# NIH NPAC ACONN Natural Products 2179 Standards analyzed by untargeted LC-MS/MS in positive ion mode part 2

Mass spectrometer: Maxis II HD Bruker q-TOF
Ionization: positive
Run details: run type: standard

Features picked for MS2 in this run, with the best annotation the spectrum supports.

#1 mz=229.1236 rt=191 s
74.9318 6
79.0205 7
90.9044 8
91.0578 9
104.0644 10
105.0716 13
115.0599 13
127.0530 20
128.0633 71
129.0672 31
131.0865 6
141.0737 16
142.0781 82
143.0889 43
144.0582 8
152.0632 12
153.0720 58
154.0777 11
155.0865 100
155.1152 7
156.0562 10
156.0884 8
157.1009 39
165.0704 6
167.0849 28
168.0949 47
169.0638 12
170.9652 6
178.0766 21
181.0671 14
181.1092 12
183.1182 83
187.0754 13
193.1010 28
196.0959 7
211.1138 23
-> Composition C15H17O2+; not identified further.

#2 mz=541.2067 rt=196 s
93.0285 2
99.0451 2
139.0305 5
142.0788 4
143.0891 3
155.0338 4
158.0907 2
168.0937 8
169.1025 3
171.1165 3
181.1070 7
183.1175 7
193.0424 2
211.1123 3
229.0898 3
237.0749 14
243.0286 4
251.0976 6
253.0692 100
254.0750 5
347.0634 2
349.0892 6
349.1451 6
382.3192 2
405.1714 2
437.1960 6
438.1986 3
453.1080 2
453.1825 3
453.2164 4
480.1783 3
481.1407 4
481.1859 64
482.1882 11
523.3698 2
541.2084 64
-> Likely formula C27H34O10 ([M+Na]+, ion C27H34NaO10+).

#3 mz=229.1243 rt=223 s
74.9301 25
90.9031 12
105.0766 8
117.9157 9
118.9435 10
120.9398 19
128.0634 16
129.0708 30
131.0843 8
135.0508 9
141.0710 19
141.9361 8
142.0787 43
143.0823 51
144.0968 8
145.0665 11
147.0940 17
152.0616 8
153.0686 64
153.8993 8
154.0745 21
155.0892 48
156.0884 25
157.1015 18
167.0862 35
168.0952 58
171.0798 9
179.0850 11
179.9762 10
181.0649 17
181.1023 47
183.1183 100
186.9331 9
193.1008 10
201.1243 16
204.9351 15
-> Composition C15H17O2+; not identified further.
Candidates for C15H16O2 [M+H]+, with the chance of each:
Chamazulenecarboxylic acid, Cc1ccc(C(C)C(=O)O)cc2c(C)ccc1-2: 0.32
none of these: 0.68

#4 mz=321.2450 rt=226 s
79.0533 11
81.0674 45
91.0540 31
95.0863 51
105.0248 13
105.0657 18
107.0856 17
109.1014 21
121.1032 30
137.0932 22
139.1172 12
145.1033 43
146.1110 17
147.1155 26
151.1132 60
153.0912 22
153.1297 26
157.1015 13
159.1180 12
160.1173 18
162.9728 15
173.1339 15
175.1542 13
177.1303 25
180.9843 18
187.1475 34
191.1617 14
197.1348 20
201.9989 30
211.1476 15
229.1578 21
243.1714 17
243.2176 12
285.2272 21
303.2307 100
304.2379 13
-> Composition C20H33O3+; not identified further.

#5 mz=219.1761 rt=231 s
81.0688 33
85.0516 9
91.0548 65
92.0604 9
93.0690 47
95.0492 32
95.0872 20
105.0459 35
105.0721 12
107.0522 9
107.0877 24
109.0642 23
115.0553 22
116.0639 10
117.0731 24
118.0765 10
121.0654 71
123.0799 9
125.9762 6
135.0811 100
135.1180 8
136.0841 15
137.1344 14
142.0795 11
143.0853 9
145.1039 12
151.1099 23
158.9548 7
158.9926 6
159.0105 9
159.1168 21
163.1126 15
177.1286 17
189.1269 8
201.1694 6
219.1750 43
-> Composition C15H23O+; not identified further.

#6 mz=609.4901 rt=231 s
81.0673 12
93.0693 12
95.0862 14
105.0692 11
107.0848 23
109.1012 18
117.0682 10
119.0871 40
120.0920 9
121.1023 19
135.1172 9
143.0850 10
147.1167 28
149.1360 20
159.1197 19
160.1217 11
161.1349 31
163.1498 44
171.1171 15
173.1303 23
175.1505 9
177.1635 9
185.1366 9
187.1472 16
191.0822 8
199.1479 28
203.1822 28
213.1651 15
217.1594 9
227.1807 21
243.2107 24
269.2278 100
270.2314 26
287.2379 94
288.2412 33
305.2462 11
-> Composition C40H65O4+; not identified further.

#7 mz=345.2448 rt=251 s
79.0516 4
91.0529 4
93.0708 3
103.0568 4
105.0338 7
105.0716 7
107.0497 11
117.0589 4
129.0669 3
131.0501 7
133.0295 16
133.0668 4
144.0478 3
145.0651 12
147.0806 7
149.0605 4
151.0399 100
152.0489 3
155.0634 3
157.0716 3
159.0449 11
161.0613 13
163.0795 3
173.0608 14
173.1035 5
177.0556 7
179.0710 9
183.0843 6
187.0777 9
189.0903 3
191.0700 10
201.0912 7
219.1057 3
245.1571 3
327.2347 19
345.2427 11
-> Composition C22H33O3+; not identified further.
Candidates, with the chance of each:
anacardic acid diene, CCCC=CCC=CCCCCCCCc1cccc(O)c1C(=O)O as [M+H]+: 0.45
6-((Z)-14-hydroxypentadec-8-en-1-yl)salicylic acid, CC(O)CCCCC=CCCCCCCCc1cccc(O)c1C(=O)O as [M+H-H2O]+: 0.04
2-hydroxy-6-[(E)-7-hydroxypentadec-8-enyl]benzoic acid, CCCCCCC=CC(O)CCCCCCc1cccc(O)c1C(=O)O as [M+H-H2O]+: 0.03
none of these: 0.48
